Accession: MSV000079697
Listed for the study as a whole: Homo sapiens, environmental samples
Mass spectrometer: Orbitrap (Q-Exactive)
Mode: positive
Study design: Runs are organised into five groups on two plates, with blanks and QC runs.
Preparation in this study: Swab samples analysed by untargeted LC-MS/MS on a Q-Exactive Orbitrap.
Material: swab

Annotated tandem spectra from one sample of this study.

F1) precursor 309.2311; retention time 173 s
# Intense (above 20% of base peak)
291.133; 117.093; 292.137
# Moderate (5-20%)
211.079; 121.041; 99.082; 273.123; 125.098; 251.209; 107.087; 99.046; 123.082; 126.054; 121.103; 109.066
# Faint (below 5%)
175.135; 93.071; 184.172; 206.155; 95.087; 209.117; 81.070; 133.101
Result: Unassigned.

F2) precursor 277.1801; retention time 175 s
# Intense (above 20% of base peak)
107.050 [C7H7O+]; 191.107 [C12H15O2+ (C5H10O lost)]; 131.086 [C10H11+]; 93.070 [C7H9+]; 157.101 [C12H13+]; 105.070 [C8H9+]; 133.101 [C10H13+]; 109.102 [C8H13+]; 145.101 [C11H13+]; 259.173; 107.086 [C8H11+]; 109.065 [C7H9O+]; 149.023 [C8H5O3+]; 95.086 [C7H11+]; 81.071 [C6H9+]; 135.081 [C9H11O+]; 114.092; 173.096 [C12H13O+]; 237.091; 121.101 [C9H13+]; 147.117 [C11H15+]; 121.065 [C8H9O+]; 139.075 [C8H11O2+]; 119.086 [C9H11+]; 159.117 [C12H15+]; 175.112 [C12H15O+]; 261.130; 95.050 [C6H7O+]
Result: C17H25O3+; most likely C17H24O3 as [M+H]+. No structure assigned. Confidence 0.93.

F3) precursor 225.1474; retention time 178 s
# Intense (above 20% of base peak)
99.044 [C5H7O2+]; 149.096 [C10H13O+ (C3H8O2 lost)]; 207.138 [C13H19O2+ (H2O lost)]; 109.101 [C8H13+]; 123.081 [C8H11O+]; 107.086 [C8H11+]; 121.101 [C9H13+]; 93.070 [C7H9+]; 125.096 [C8H13O+]; 151.112 [C10H15O+ (C3H6O2 lost)]; 147.117 [C11H15+ (C2H6O3 lost)]; 163.028; 135.080 [C9H11O+ (C4H10O2 lost)]; 119.086 [C9H11+]; 81.070 [C6H9+]; 95.086 [C7H11+]; 133.101 [C10H13+ (C3H8O3 lost)]; 95.049 [C6H7O+]; 189.127 [C13H17O+ (2 H2O lost)]; 109.065 [C7H9O+]
# Moderate (5-20%)
123.117 [C9H15+]; 97.065 [C6H9O+]; 105.070 [C8H9+]; 209.153; 137.098; 165.127 [C11H17O+ (C2H4O2 lost)]; 111.082; 85.065 [C5H9O+]
Result: C13H21O3+; most likely C13H20O3 as [M+H]+. No structure assigned. Confidence 0.88.

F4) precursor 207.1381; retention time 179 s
# Intense (above 20% of base peak)
99.044 [C5H7O2+]; 149.096 [C10H13O+ (C3H6O lost)]
# Moderate (5-20%)
207.138 [precursor]; 189.127 [C13H17O+ (H2O lost)]; 131.086 [C10H11+ (C3H8O2 lost)]; 147.117 [C11H15+ (C2H4O2 lost)]; 133.101 [C10H13+ (C3H6O2 lost)]; 100.048; 150.099; 119.086 [C9H11+ (C4H8O2 lost)]; 93.070 [C7H9+]
# Faint (below 5%)
107.086 [C8H11+]; 109.065 [C7H9O+ (C6H10O lost)]; 171.117 [C13H15+ (2 H2O lost)]; 105.070 [C8H9+]; 151.075 [C9H11O2+ (C4H8 lost)]
Result: The ion is C13H19O2+. Confidence 0.99.

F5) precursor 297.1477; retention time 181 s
# Intense (above 20% of base peak)
133.065 [C9H9O+]; 279.137 [C19H19O2+ (H2O lost)]; 237.091 [C16H13O2+ (C3H8O lost)]; 107.049 [C7H7O+]; 131.049 [C9H7O+]; 211.075 [C14H11O2+ (C5H10O lost)]; 223.075 [C15H11O2+ (C4H10O lost)]; 99.081 [C6H11O+]; 199.075 [C13H11O2+ (C6H10O lost)]; 81.070 [C6H9+]; 132.057 [C9H8O+•]; 95.086 [C7H11+]; 280.146 [C19H20O2+•]
# Moderate (5-20%)
105.070 [C8H9+]; 133.101 [C10H13+]; 238.095; 109.102 [C8H13+]; 111.081 [C7H11O+]; 109.065 [C7H9O+]; 93.070 [C7H9+]; 95.049 [C6H7O+]; 99.044 [C5H7O2+]; 125.096 [C8H13O+]; 107.086 [C8H11+]; 177.091 [C11H13O2+]; 251.106 [C17H15O2+ (C2H6O lost)]; 225.091 [C15H13O2+ (C4H8O lost)]; 121.101 [C9H13+]
Result: C19H21O3+; most likely C19H20O3 as [M+H]+. No structure assigned. Confidence 0.93.

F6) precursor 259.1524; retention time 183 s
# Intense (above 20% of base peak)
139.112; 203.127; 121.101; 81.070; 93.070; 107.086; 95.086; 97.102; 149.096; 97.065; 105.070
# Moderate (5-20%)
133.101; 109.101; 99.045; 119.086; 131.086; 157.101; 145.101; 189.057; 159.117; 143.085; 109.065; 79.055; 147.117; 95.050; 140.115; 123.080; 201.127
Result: No annotation.

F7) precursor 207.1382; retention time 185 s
# Intense (above 20% of base peak)
149.096 [C10H13O+ (C3H6O lost)]; 99.044 [C5H7O2+]; 207.138 [precursor]; 131.086 [C10H11+ (C3H8O2 lost)]; 145.101 [C11H13+ (C2H6O2 lost)]; 133.101 [C10H13+ (C3H6O2 lost)]; 191.107 [C12H15O2+ (CH4 lost)]; 109.065 [C7H9O+ (C6H10O lost)]; 147.117 [C11H15+ (C2H4O2 lost)]; 119.086 [C9H11+ (C4H8O2 lost)]
# Moderate (5-20%)
189.127 [C13H17O+ (H2O lost)]; 105.070 [C8H9+]; 107.086 [C8H11+]; 93.070 [C7H9+]; 163.112 [C11H15O+ (C2H4O lost)]; 123.081 [C8H11O+ (C5H8O lost)]; 121.101 [C9H13+ (C4H6O2 lost)]; 97.029 [C5H5O2+]; 81.070 [C6H9+]; 151.112 [C10H15O+ (C3H4O lost)]; 150.099; 149.060 [C9H9O2+ (C4H10 lost)]; 109.101 [C8H13+ (C5H6O2 lost)]; 121.065 [C8H9O+ (C5H10O lost)]; 111.081 [C7H11O+ (C6H8O lost)]; 165.127 [C11H17O+ (C2H2O lost)]; 95.086 [C7H11+]; 91.055 [C7H7+]
Result: The ion is C13H19O2+. Confidence 0.99.

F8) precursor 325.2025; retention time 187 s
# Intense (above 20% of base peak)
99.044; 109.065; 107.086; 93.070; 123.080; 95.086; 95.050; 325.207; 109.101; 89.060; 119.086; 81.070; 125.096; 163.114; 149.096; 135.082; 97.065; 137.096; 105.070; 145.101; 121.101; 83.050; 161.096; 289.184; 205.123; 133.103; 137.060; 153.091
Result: No annotation.

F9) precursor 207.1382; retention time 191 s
# Intense (above 20% of base peak)
99.044 [C5H7O2+]; 149.096 [C10H13O+ (C3H6O lost)]; 207.138 [precursor]
# Moderate (5-20%)
165.127 [C11H17O+ (C2H2O lost)]; 107.086 [C8H11+]; 131.086 [C10H11+ (C3H8O2 lost)]; 105.070 [C8H9+]; 147.117 [C11H15+ (C2H4O2 lost)]; 189.127 [C13H17O+ (H2O lost)]; 93.070 [C7H9+]; 119.086 [C9H11+ (C4H8O2 lost)]; 121.101 [C9H13+ (C4H6O2 lost)]; 123.081 [C8H11O+ (C5H8O lost)]; 133.101 [C10H13+ (C3H6O2 lost)]; 150.099; 109.065 [C7H9O+ (C6H10O lost)]; 171.117 [C13H15+ (2 H2O lost)]; 81.070 [C6H9+]; 145.101 [C11H13+ (C2H6O2 lost)]; 95.086 [C7H11+]; 91.055 [C7H7+]; 100.048
# Faint (below 5%)
153.091 [C9H13O2+ (C4H6 lost)]; 151.075 [C9H11O2+ (C4H8 lost)]; 95.049 [C6H7O+]; 161.132 [C12H17+ (CH2O2 lost)]; 111.081 [C7H11O+ (C6H8O lost)]; 121.065 [C8H9O+ (C5H10O lost)]
Result: The ion is C13H19O2+. Confidence 0.99.

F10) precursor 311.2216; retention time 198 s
# Intense (above 20% of base peak)
107.086 [C8H11+]; 193.159 [C13H21O+]; 127.112 [C8H15O+]; 125.096 [C8H13O+]; 211.169 [C13H23O2+]; 155.106 [C9H15O2+]; 189.130; 123.081 [C8H11O+]; 175.148 [C13H19+]; 105.070 [C8H9+]; 151.039 [C8H7O3+]; 293.215; 275.200 [C18H27O2+ (2 H2O lost)]; 99.081 [C6H11O+]; 165.127 [C11H17O+]; 109.101 [C8H13+]; 149.096 [C10H13O+]; 147.117 [C11H15+]; 125.060 [C7H9O2+]; 119.085 [C9H11+]; 95.086 [C7H11+]; 93.070 [C7H9+]; 99.044 [C5H7O2+]; 133.101 [C10H13+]; 81.070 [C6H9+]; 127.075 [C7H11O2+]; 189.114; 85.065 [C5H9O+]
Result: The ion is C18H31O4+. Confidence 1.00.

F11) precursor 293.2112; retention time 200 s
# Intense (above 20% of base peak)
107.086 [C8H11+]; 209.117 [C12H17O3+ (C6H12 lost)]; 127.112 [C8H15O+]; 125.096 [C8H13O+]; 123.081 [C8H11O+]; 95.086 [C7H11+]; 105.070 [C8H9+]; 193.159 [C13H21O+]; 109.101 [C8H13+]; 237.091; 93.070 [C7H9+]; 149.096 [C10H13O+]; 119.086 [C9H11+]; 125.060 [C7H9O2+]; 99.044 [C5H7O2+]; 109.065 [C7H9O+]; 189.127 [C13H17O+]; 147.117 [C11H15+]; 81.070 [C6H9+]; 175.148 [C13H19+]; 155.106 [C9H15O2+]; 95.050 [C6H7O+]; 133.101 [C10H13+]; 121.103; 137.096 [C9H13O+]; 135.117 [C10H15+]; 191.106 [C12H15O2+]; 145.101 [C11H13+]
Result: The ion is C18H29O3+. Confidence 0.99.

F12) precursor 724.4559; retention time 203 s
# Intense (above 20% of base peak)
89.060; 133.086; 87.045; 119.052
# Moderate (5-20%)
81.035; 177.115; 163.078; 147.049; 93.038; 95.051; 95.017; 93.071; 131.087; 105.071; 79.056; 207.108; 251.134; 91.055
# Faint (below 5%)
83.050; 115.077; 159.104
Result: No annotation.

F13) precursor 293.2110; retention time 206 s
# Intense (above 20% of base peak)
209.117 [C12H17O3+ (C6H12 lost)]; 107.086 [C8H11+]; 127.112 [C8H15O+]; 123.081 [C8H11O+]; 125.060 [C7H9O2+]; 125.096 [C8H13O+]; 105.070 [C8H9+]; 163.112 [C11H15O+]; 93.070 [C7H9+]; 155.109; 95.087; 121.101 [C9H13+]
# Moderate (5-20%)
193.159 [C13H21O+]; 191.107 [C12H15O2+]; 119.086 [C9H11+]; 277.126; 109.101 [C8H13+]; 109.065 [C7H9O+]; 147.117 [C11H15+]; 149.096 [C10H13O+]; 81.070 [C6H9+]; 135.117 [C10H15+]; 99.044 [C5H7O2+]; 175.148 [C13H19+]; 189.127 [C13H17O+]; 85.065 [C5H9O+]; 133.103; 145.101 [C11H13+]
Result: The ion is C18H29O3+. Confidence 0.99.

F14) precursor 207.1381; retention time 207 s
# Intense (above 20% of base peak)
149.096 [C10H13O+ (C3H6O lost)]; 149.060 [C9H9O2+ (C4H10 lost)]; 99.044 [C5H7O2+]; 121.065 [C8H9O+ (C5H10O lost)]; 207.138 [precursor]; 93.070 [C7H9+]; 177.055; 107.086 [C8H11+]; 106.042 [C7H6O+•]; 153.091 [C9H13O2+ (C4H6 lost)]; 179.070; 133.101 [C10H13+ (C3H6O2 lost)]; 147.117 [C11H15+ (C2H4O2 lost)]; 164.047; 119.086 [C9H11+ (C4H8O2 lost)]; 163.111 [C11H15O+ (C2H4O lost)]; 105.070 [C8H9+]; 95.086 [C7H11+]; 91.055 [C7H7+]; 123.082; 95.050 [C6H7O+]; 147.044; 151.075 [C9H11O2+ (C4H8 lost)]; 145.101 [C11H13+ (C2H6O2 lost)]; 109.065 [C7H9O+ (C6H10O lost)]; 81.070 [C6H9+]; 119.051; 121.101 [C9H13+ (C4H6O2 lost)]
Result: The ion is C13H19O2+. Confidence 0.99.

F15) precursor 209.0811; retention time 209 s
# Intense (above 20% of base peak)
149.060 [C9H9O2+ (C2H4O2 lost)]; 105.034 [C7H5O+]; 121.065 [C8H9O+ (C3H4O3 lost)]; 99.044 [C5H7O2+]; 153.091 [C9H13O2+ (C2O2 lost)]; 133.101
# Moderate (5-20%)
93.070 [C7H9+]; 177.055 [C10H9O3+ (CH4O lost)]; 106.042 [C7H6O+•]; 151.112; 107.086 [C8H11+]; 123.081 [C8H11O+ (C3H2O3 lost)]; 135.080 [C9H11O+ (C2H2O3 lost)]; 109.065 [C7H9O+]; 95.050 [C6H7O+]; 125.060 [C7H9O2+ (C4H4O2 lost)]; 95.086 [C7H11+]; 81.070 [C6H9+]; 109.101 [C8H13+ (C3O4 lost)]; 91.055 [C7H7+]; 125.096 [C8H13O+ (C3O3 lost)]; 209.081 [precursor]; 173.132; 105.070 [C8H9+]; 93.034 [C6H5O+]; 99.081; 121.101 [C9H13+ (C2O4 lost)]; 119.086 [C9H11+ (C2H2O4 lost)]
Result: The ion is C11H13O4+. Confidence 1.00.

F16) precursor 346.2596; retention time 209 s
# Intense (above 20% of base peak)
76.040 [C2H6NO2+]; 125.096 [C8H13O+]; 201.112 [C10H17O4+]; 95.086 [C7H11+]; 310.237 [C18H32NO3+ (2 H2O lost)]; 311.227; 293.211 [C18H29O3+ (2 H2O + NH3 lost)]; 81.070 [C6H9+]; 107.086 [C8H11+]; 93.070 [C7H9+]; 133.103; 109.101 [C8H13+]; 123.081 [C8H11O+]; 155.107 [C9H15O2+]; 147.117 [C11H15+]; 127.113; 149.096 [C10H13O+]; 235.205 [C16H27O+]; 99.044 [C5H7O2+]; 141.091 [C8H13O2+]; 217.195 [C16H25+]; 121.101 [C9H13+]; 105.070 [C8H9+]; 275.205; 95.049 [C6H7O+]; 85.029 [C4H5O2+]; 119.086 [C9H11+]; 97.065 [C6H9O+]
Result: C18H36NO5+; most likely C18H35NO5 as [M+H]+. No structure assigned. Class: Carboxylic acids and derivatives. Confidence 0.94.

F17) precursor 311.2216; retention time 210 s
# Intense (above 20% of base peak)
125.096 [C8H13O+]; 107.086 [C8H11+]; 95.086 [C7H11+]; 123.080 [C8H11O+]; 93.070 [C7H9+]; 109.101 [C8H13+]; 85.029 [C4H5O2+]; 81.070 [C6H9+]; 151.039 [C8H7O3+]; 99.044 [C5H7O2+]; 209.117 [C12H17O3+]; 127.112 [C8H15O+]; 133.101 [C10H13+]; 149.096 [C10H13O+]
# Moderate (5-20%)
109.065 [C7H9O+]; 155.107 [C9H15O2+]; 105.070 [C8H9+]; 85.065 [C5H9O+]; 135.080 [C9H11O+]; 119.086 [C9H11+]; 189.128; 293.216; 95.050 [C6H7O+]; 147.117 [C11H15+]; 121.101 [C9H13+]; 275.205; 151.112 [C10H15O+]; 125.060 [C7H9O2+]
Result: The ion is C18H31O4+. Confidence 1.00.

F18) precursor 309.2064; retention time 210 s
# Intense (above 20% of base peak)
125.096 [C8H13O+]; 83.050 [C5H7O+]; 107.086 [C8H11+]; 99.044 [C5H7O2+]; 291.200; 123.081 [C8H11O+]; 149.096 [C10H13O+]; 109.065 [C7H9O+]; 81.070 [C6H9+]; 93.070 [C7H9+]; 109.101 [C8H13+]; 95.086 [C7H11+]; 135.080 [C9H11O+]; 119.086 [C9H11+]; 133.101 [C10H13+]; 110.072; 85.029 [C4H5O2+]; 121.101 [C9H13+]; 163.112 [C11H15O+]; 105.070 [C8H9+]; 153.091 [C9H13O2+]; 156.077; 205.125; 127.112 [C8H15O+]; 145.101 [C11H13+]; 95.049 [C6H7O+]; 85.065 [C5H9O+]; 273.189
Result: The ion is C18H29O4+. May be an in-source fragment. Confidence 1.00.

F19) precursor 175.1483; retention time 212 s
# Intense (above 20% of base peak)
175.148 [precursor]; 133.101 [C10H13+ (C3H6 lost)]; 119.086 [C9H11+ (C4H8 lost)]; 105.070 [C8H9+ (C5H10 lost)]
# Moderate (5-20%)
81.070 [C6H9+ (C7H10 lost)]; 95.086 [C7H11+ (C6H8 lost)]; 147.117 [C11H15+ (C2H4 lost)]; 134.104; 91.055 [C7H7+ (C6H12 lost)]; 131.086 [C10H11+ (C3H8 lost)]; 93.070 [C7H9+ (C6H10 lost)]; 107.086 [C8H11+ (C5H8 lost)]; 120.089; 135.079
# Faint (below 5%)
82.053; 143.072; 87.045; 117.039; 83.086 [C6H11+ (C7H8 lost)]; 157.101; 79.055 [C6H7+ (C7H12 lost)]; 149.060; 117.070 [C9H9+ (C4H10 lost)]; 134.071
Result: The ion is C13H19+. Confidence 1.00.
Ranked candidates for C13H20O [M+H-H2O]+: 2,5,5-trimethyl-1,3,6,7-tetrahydronaphthalen-2-ol, CC1(O)CC=C2C(=CCCC2(C)C)C1 (0.12); CC1=CC2=CC(O)CC(C)(C)C2CC1 (in silico) (0.03); something else (0.85)

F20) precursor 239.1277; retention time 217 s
# Intense (above 20% of base peak)
105.034 [C7H5O+]; 163.075 [C10H11O2+ (C3H8O2 lost)]
# Moderate (5-20%)
164.079; 106.037; 95.050 [C6H7O+]
Result: C13H19O4+; most likely C13H18O4 as [M+H]+. No structure assigned. Class: Benzene and substituted derivatives. Confidence 0.95.

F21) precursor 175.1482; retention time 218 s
# Intense (above 20% of base peak)
175.148 [precursor]; 133.101 [C10H13+ (C3H6 lost)]; 119.086 [C9H11+ (C4H8 lost)]; 105.070 [C8H9+ (C5H10 lost)]
# Moderate (5-20%)
81.070 [C6H9+ (C7H10 lost)]; 95.086 [C7H11+ (C6H8 lost)]; 147.117 [C11H15+ (C2H4 lost)]; 131.086 [C10H11+ (C3H8 lost)]; 107.086 [C8H11+ (C5H8 lost)]; 93.070 [C7H9+ (C6H10 lost)]; 91.055 [C7H7+ (C6H12 lost)]; 134.104; 120.089; 159.117 [C12H15+ (CH4 lost)]; 135.080; 106.042; 117.070 [C9H9+ (C4H10 lost)]
# Faint (below 5%)
87.045; 79.055 [C6H7+ (C7H12 lost)]; 157.101; 121.065; 149.060; 95.050; 82.054; 149.098; 159.082; 121.102; 152.080
Result: The ion is C13H19+. Confidence 1.00.
Ranked candidates for C13H20O [M+H-H2O]+: 2,5,5-trimethyl-1,3,6,7-tetrahydronaphthalen-2-ol, CC1(O)CC=C2C(=CCCC2(C)C)C1 (0.12); CC1=CC2=CC(O)CC(C)(C)C2CC1 (in silico) (0.03); something else (0.85)

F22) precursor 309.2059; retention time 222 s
# Intense (above 20% of base peak)
205.122 [C13H17O2+]; 99.044 [C5H7O2+]; 291.194 [C18H27O3+ (H2O lost)]; 223.133 [C13H19O3+ (C5H10O lost)]; 127.112 [C8H15O+]; 123.081 [C8H11O+]; 109.065 [C7H9O+]; 107.086 [C8H11+]; 309.210 [precursor]; 83.050 [C5H7O+]; 125.096 [C8H13O+]; 163.112 [C11H15O+]; 93.070 [C7H9+]; 95.086 [C7H11+]; 149.096 [C10H13O+]; 135.080 [C9H11O+]; 273.189; 119.086 [C9H11+]; 137.096 [C9H13O+]; 275.168; 145.101 [C11H13+]; 81.070 [C6H9+]; 109.101 [C8H13+]; 121.101 [C9H13+]; 155.107 [C9H15O2+]; 95.049 [C6H7O+]; 133.101 [C10H13+]; 151.075 [C9H11O2+]
Result: The ion is C18H29O4+. Confidence 0.99.
